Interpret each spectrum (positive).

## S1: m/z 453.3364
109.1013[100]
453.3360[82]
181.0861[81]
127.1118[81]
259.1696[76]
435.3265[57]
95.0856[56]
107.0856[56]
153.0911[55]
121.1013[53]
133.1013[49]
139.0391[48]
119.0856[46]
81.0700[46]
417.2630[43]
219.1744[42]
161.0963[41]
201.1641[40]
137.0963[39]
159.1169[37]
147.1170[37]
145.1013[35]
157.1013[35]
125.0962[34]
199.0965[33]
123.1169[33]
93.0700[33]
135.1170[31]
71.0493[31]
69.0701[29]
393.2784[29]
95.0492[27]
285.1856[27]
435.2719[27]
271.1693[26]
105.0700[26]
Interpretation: Composition C30H45O3+; not identified further. (p = 1.00). Elutes at 5.0 min.
Peak assignments: 453.3360: C30H45O3+ (precursor); 435.3265: C30H43O2+ (H2O lost); 393.2784: C27H37O2+ (C3H8O lost); 285.1856: C19H25O2+; 271.1693: C18H23O2+; 259.1696: C17H23O2+; 219.1744: C15H23O+; 201.1641: C15H21+; 181.0861: C10H13O3+; 161.0963: C11H13O+; 159.1169: C12H15+; 157.1013: C12H13+; 153.0911: C9H13O2+; 147.1170: C11H15+; 145.1013: C11H13+; 139.0391: C7H7O3+; 137.0963: C9H13O+; 135.1170: C10H15+; 133.1013: C10H13+; 127.1118: C8H15O+; 125.0962: C8H13O+; 123.1169: C9H15+; 119.0856: C9H11+; 109.1013: C8H13+; 107.0856: C8H11+; 105.0700: C8H9+; 95.0856: C7H11+; 95.0492: C6H7O+; 93.0700: C7H9+; 81.0700: C6H9+; 71.0493: C4H7O+; 69.0701: C5H9+

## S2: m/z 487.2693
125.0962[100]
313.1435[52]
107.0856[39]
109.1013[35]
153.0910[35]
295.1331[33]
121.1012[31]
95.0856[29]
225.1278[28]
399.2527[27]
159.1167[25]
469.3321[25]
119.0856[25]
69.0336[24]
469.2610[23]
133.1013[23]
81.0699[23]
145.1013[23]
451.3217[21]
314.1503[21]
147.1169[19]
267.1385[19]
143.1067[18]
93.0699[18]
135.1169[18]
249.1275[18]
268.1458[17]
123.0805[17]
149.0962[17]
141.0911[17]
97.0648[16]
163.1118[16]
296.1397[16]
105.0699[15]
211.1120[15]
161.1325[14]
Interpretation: Composition C28H39O7+; not identified further. (p = 0.97). Elutes at 5.0 min.
Peak assignments: 399.2527: C25H35O4+ (C3H4O3 lost); 313.1435: C19H21O4+; 295.1331: C19H19O3+; 268.1458: C18H20O2+•; 267.1385: C18H19O2+; 249.1275: C18H17O+; 225.1278: C16H17O+; 211.1120: C15H15O+; 163.1118: C11H15O+; 161.1325: C12H17+; 159.1167: C12H15+; 153.0910: C9H13O2+; 149.0962: C10H13O+; 147.1169: C11H15+; 145.1013: C11H13+; 143.1067: C8H15O2+; 141.0911: C8H13O2+; 135.1169: C10H15+; 133.1013: C10H13+; 125.0962: C8H13O+; 123.0805: C8H11O+; 119.0856: C9H11+; 109.1013: C8H13+; 107.0856: C8H11+; 105.0699: C8H9+; 97.0648: C6H9O+; 95.0856: C7H11+; 93.0699: C7H9+; 81.0699: C6H9+; 69.0336: C4H5O+

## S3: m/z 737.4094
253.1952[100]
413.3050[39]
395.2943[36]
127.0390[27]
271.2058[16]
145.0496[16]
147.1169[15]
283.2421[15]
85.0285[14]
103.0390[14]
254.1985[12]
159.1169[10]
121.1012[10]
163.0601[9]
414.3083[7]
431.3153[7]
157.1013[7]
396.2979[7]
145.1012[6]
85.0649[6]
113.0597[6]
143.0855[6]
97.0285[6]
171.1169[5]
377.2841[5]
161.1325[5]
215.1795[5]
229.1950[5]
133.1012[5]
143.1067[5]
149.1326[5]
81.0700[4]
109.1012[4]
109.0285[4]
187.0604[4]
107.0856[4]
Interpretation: Composition C39H61O13+; not identified further. Class: Steroids and steroid derivatives. (p = 0.98). Elutes at 5.0 min.
Peak assignments: 431.3153: C27H43O4+; 413.3050: C27H41O3+; 395.2943: C27H39O2+; 377.2841: C27H37O+; 283.2421: C21H31+; 271.2058: C19H27O+; 253.1952: C19H25+; 229.1950: C17H25+; 215.1795: C16H23+; 187.0604: C8H11O5+; 171.1169: C13H15+; 163.0601: C6H11O5+; 161.1325: C12H17+; 159.1169: C12H15+; 157.1013: C12H13+; 149.1326: C11H17+; 147.1169: C11H15+; 145.1012: C11H13+; 145.0496: C6H9O4+; 143.1067: C8H15O2+; 143.0855: C11H11+; 133.1012: C10H13+; 127.0390: C6H7O3+; 113.0597: C6H9O2+; 109.1012: C8H13+; 109.0285: C6H5O2+; 103.0390: C4H7O3+; 97.0285: C5H5O2+; 85.0649: C5H9O+; 85.0285: C4H5O2+; 81.0700: C6H9+

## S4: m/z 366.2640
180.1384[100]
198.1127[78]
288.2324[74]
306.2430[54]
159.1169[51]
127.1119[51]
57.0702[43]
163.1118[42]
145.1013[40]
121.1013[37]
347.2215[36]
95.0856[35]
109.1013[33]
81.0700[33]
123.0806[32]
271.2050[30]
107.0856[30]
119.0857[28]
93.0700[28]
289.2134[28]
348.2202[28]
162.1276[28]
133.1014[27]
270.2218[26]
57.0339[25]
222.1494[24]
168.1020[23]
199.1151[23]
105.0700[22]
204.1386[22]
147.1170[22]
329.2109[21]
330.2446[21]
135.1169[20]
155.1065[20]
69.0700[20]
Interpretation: Composition C21H36NO4+; not identified further. (p = 0.97). Elutes at 5.1 min.
Peak assignments: 306.2430: C19H32NO2+ (C2H4O2 lost); 288.2324: C19H30NO+ (C2H6O3 lost); 271.2050: C19H27O+ (C2H9NO3 lost); 270.2218: C19H28N+ (C2H8O4 lost); 222.1494: C13H20NO2+; 204.1386: C13H18NO+; 198.1127: C10H16NO3+; 180.1384: C11H18NO+; 168.1020: C9H14NO2+; 163.1118: C11H15O+; 162.1276: C11H16N+; 159.1169: C12H15+; 155.1065: C9H15O2+; 147.1170: C11H15+; 145.1013: C11H13+; 135.1169: C10H15+; 133.1014: C10H13+; 127.1119: C8H15O+; 123.0806: C8H11O+; 119.0857: C9H11+; 109.1013: C8H13+; 107.0856: C8H11+; 105.0700: C8H9+; 95.0856: C7H11+; 93.0700: C7H9+; 81.0700: C6H9+; 69.0700: C5H9+; 57.0702: C4H9+; 57.0339: C3H5O+

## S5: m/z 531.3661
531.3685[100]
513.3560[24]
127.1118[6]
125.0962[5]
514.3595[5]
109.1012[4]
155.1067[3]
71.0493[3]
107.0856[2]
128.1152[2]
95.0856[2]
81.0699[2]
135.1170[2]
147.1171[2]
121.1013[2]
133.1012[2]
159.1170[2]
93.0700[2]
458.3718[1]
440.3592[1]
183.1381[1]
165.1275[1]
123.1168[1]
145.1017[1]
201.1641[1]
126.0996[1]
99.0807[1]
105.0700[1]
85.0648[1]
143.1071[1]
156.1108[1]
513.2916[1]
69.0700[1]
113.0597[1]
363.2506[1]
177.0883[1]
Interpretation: Ion C30H52NaO6+, likely [M+Na]+ of C30H52O6; structure open. (p = 0.92). Elutes at 5.1 min.
Peak assignments: 531.3685: C30H52NaO6+ (precursor); 513.3560: C30H50NaO5+ (H2O lost); 363.2506: C20H36NaO4+; 201.1641: C15H21+; 183.1381: C11H19O2+; 177.0883: C9H14NaO2+; 165.1275: C11H17O+; 159.1170: C12H15+; 155.1067: C9H15O2+; 147.1171: C11H15+; 145.1017: C11H13+; 143.1071: C8H15O2+; 135.1170: C10H15+; 133.1012: C10H13+; 127.1118: C8H15O+; 125.0962: C8H13O+; 123.1168: C9H15+; 113.0597: C6H9O2+; 109.1012: C8H13+; 107.0856: C8H11+; 105.0700: C8H9+; 99.0807: C6H11O+; 95.0856: C7H11+; 93.0700: C7H9+; 85.0648: C5H9O+; 81.0699: C6H9+; 71.0493: C4H7O+; 69.0700: C5H9+

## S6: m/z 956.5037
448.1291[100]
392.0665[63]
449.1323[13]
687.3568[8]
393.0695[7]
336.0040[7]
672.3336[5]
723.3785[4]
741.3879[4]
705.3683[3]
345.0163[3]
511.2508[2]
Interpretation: Not annotated. Elutes at 5.1 min.

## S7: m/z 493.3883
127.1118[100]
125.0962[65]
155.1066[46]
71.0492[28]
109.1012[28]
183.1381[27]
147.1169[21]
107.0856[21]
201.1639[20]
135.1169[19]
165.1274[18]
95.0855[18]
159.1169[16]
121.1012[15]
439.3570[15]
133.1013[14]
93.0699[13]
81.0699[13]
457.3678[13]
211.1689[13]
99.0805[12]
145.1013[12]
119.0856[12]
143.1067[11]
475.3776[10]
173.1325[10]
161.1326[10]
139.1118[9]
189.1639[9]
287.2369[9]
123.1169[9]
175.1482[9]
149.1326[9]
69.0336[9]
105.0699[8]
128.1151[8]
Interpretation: Ion C30H53O5+, likely [M+H]+ of C30H52O5; structure open. (p = 0.73). Elutes at 5.1 min.
Peak assignments: 475.3776: C30H51O4+ (H2O lost); 457.3678: C30H49O3+ (2 H2O lost); 439.3570: C30H47O2+ (3 H2O lost); 287.2369: C20H31O+; 211.1689: C13H23O2+; 201.1639: C15H21+; 189.1639: C14H21+; 183.1381: C11H19O2+; 175.1482: C13H19+; 173.1325: C13H17+; 165.1274: C11H17O+; 161.1326: C12H17+; 159.1169: C12H15+; 155.1066: C9H15O2+; 149.1326: C11H17+; 147.1169: C11H15+; 145.1013: C11H13+; 143.1067: C8H15O2+; 139.1118: C9H15O+; 135.1169: C10H15+; 133.1013: C10H13+; 127.1118: C8H15O+; 125.0962: C8H13O+; 123.1169: C9H15+; 119.0856: C9H11+; 109.1012: C8H13+; 107.0856: C8H11+; 105.0699: C8H9+; 99.0805: C6H11O+; 95.0855: C7H11+; 93.0699: C7H9+; 81.0699: C6H9+; 71.0492: C4H7O+; 69.0336: C4H5O+

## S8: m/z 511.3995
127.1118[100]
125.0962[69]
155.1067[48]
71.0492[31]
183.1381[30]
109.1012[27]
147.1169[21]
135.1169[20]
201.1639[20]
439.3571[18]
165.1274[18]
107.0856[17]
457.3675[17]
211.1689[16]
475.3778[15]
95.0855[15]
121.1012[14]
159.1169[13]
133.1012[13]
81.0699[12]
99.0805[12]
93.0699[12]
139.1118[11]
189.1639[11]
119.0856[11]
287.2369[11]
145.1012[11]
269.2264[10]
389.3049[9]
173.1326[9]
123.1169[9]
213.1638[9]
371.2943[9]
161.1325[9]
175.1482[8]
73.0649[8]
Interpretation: Ion C30H55O6+, likely [M+H]+ of C30H54O6; structure open. (p = 0.93). Elutes at 5.1 min.
Peak assignments: 475.3778: C30H51O4+ (2 H2O lost); 457.3675: C30H49O3+ (3 H2O lost); 439.3571: C30H47O2+ (H8O4 lost); 269.2264: C20H29+; 213.1638: C16H21+; 211.1689: C13H23O2+; 201.1639: C15H21+; 189.1639: C14H21+; 183.1381: C11H19O2+; 175.1482: C13H19+; 173.1326: C13H17+; 165.1274: C11H17O+; 161.1325: C12H17+; 159.1169: C12H15+; 155.1067: C9H15O2+; 147.1169: C11H15+; 145.1012: C11H13+; 139.1118: C9H15O+; 135.1169: C10H15+; 133.1012: C10H13+; 127.1118: C8H15O+; 125.0962: C8H13O+; 123.1169: C9H15+; 119.0856: C9H11+; 109.1012: C8H13+; 107.0856: C8H11+; 99.0805: C6H11O+; 95.0855: C7H11+; 93.0699: C7H9+; 81.0699: C6H9+; 73.0649: C4H9O+; 71.0492: C4H7O+

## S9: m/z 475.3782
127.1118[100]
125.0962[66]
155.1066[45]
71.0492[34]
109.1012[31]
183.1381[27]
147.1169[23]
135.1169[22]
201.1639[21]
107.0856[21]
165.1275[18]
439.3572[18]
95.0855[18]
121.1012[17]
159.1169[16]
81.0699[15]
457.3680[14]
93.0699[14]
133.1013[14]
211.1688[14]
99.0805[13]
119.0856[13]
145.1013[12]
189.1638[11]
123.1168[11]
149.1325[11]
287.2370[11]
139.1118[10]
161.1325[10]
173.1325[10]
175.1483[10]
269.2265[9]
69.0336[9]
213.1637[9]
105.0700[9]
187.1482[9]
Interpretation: Composition C30H51O4+; not identified further. (p = 1.00) Possibly an in-source product of S8. Elutes at 5.1 min.
Peak assignments: 457.3680: C30H49O3+ (H2O lost); 439.3572: C30H47O2+ (2 H2O lost); 287.2370: C20H31O+; 269.2265: C20H29+; 213.1637: C16H21+; 211.1688: C13H23O2+; 201.1639: C15H21+; 189.1638: C14H21+; 187.1482: C14H19+; 183.1381: C11H19O2+; 175.1483: C13H19+; 173.1325: C13H17+; 165.1275: C11H17O+; 161.1325: C12H17+; 159.1169: C12H15+; 155.1066: C9H15O2+; 149.1325: C11H17+; 147.1169: C11H15+; 145.1013: C11H13+; 139.1118: C9H15O+; 135.1169: C10H15+; 133.1013: C10H13+; 127.1118: C8H15O+; 125.0962: C8H13O+; 123.1168: C9H15+; 119.0856: C9H11+; 109.1012: C8H13+; 107.0856: C8H11+; 105.0700: C8H9+; 99.0805: C6H11O+; 95.0855: C7H11+; 93.0699: C7H9+; 81.0699: C6H9+; 71.0492: C4H7O+; 69.0336: C4H5O+

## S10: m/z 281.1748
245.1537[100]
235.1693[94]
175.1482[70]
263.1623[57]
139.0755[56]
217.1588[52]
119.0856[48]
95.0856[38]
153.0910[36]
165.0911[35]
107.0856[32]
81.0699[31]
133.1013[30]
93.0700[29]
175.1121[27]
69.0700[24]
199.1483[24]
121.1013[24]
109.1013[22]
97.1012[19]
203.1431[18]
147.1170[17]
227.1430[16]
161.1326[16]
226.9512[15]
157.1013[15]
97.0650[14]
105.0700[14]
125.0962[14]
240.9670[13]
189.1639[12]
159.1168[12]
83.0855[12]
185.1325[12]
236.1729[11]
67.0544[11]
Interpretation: Composition C16H25O4+; not identified further. (p = 1.00). Elutes at 5.1 min.
Peak assignments: 245.1537: C16H21O2+ (2 H2O lost); 235.1693: C15H23O2+ (CH2O2 lost); 227.1430: C16H19O+ (3 H2O lost); 217.1588: C15H21O+ (CH2O2 + H2O lost); 203.1431: C14H19O+ (C2H6O3 lost); 199.1483: C15H19+ (CH6O4 lost); 189.1639: C14H21+ (C2H4O4 lost); 185.1325: C14H17+ (C2H8O4 lost); 175.1482: C13H19+; 175.1121: C12H15O+; 165.0911: C10H13O2+; 161.1326: C12H17+; 159.1168: C12H15+; 153.0910: C9H13O2+; 147.1170: C11H15+; 139.0755: C8H11O2+; 133.1013: C10H13+; 125.0962: C8H13O+; 119.0856: C9H11+; 109.1013: C8H13+; 107.0856: C8H11+; 105.0700: C8H9+; 97.1012: C7H13+; 97.0650: C6H9O+; 95.0856: C7H11+; 93.0700: C7H9+; 83.0855: C6H11+; 81.0699: C6H9+; 69.0700: C5H9+; 67.0544: C5H7+

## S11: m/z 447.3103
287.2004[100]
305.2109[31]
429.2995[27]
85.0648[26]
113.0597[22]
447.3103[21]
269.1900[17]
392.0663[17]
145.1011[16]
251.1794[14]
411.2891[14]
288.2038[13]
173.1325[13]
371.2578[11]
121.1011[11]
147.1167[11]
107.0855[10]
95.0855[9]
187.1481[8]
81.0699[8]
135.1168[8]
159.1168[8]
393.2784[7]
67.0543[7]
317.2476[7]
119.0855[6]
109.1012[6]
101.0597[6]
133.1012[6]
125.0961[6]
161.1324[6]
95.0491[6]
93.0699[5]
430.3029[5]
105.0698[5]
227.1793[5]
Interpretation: Composition C27H43O5+; not identified further. (p = 1.00). Elutes at 5.1 min.
Peak assignments: 447.3103: C27H43O5+ (precursor); 429.2995: C27H41O4+ (H2O lost); 411.2891: C27H39O3+ (2 H2O lost); 393.2784: C27H37O2+ (3 H2O lost); 371.2578: C24H35O3+ (C3H8O2 lost); 317.2476: C21H33O2+; 305.2109: C19H29O3+; 287.2004: C19H27O2+; 269.1900: C19H25O+; 227.1793: C17H23+; 187.1481: C14H19+; 173.1325: C13H17+; 161.1324: C12H17+; 159.1168: C12H15+; 147.1167: C11H15+; 145.1011: C11H13+; 135.1168: C10H15+; 133.1012: C10H13+; 125.0961: C8H13O+; 119.0855: C9H11+; 113.0597: C6H9O2+; 109.1012: C8H13+; 107.0855: C8H11+; 105.0698: C8H9+; 101.0597: C5H9O2+; 95.0855: C7H11+; 95.0491: C6H7O+; 93.0699: C7H9+; 85.0648: C5H9O+; 81.0699: C6H9+; 67.0543: C5H7+

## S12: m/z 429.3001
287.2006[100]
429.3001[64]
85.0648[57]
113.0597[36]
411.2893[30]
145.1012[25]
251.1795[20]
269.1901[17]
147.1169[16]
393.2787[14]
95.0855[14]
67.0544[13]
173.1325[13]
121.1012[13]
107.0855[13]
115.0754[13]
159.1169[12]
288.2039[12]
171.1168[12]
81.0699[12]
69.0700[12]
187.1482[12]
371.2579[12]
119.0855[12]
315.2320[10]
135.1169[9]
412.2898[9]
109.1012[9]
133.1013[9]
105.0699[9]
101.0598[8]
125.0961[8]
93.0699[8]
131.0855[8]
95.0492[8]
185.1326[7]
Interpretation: Composition C27H41O4+; not identified further. (p = 1.00) Co-elutes with S11, which gives this ion as a fragment: possibly formed in the source. Elutes at 5.1 min.
Peak assignments: 429.3001: C27H41O4+ (precursor); 411.2893: C27H39O3+ (H2O lost); 393.2787: C27H37O2+ (2 H2O lost); 371.2579: C24H35O3+ (C3H6O lost); 315.2320: C21H31O2+; 287.2006: C19H27O2+; 269.1901: C19H25O+; 251.1795: C19H23+; 187.1482: C14H19+; 185.1326: C14H17+; 173.1325: C13H17+; 171.1168: C13H15+; 159.1169: C12H15+; 147.1169: C11H15+; 145.1012: C11H13+; 135.1169: C10H15+; 133.1013: C10H13+; 131.0855: C10H11+; 125.0961: C8H13O+; 119.0855: C9H11+; 115.0754: C6H11O2+; 113.0597: C6H9O2+; 109.1012: C8H13+; 107.0855: C8H11+; 105.0699: C8H9+; 101.0598: C5H9O2+; 95.0855: C7H11+; 95.0492: C6H7O+; 93.0699: C7H9+; 85.0648: C5H9O+; 81.0699: C6H9+; 69.0700: C5H9+; 67.0544: C5H7+

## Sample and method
Organism or sample type: Alternaria
Instrument: Q Exactive
Sample: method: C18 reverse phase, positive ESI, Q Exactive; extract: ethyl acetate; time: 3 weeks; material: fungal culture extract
Dataset: Chemical and Genetic Fungal Diversity
Repository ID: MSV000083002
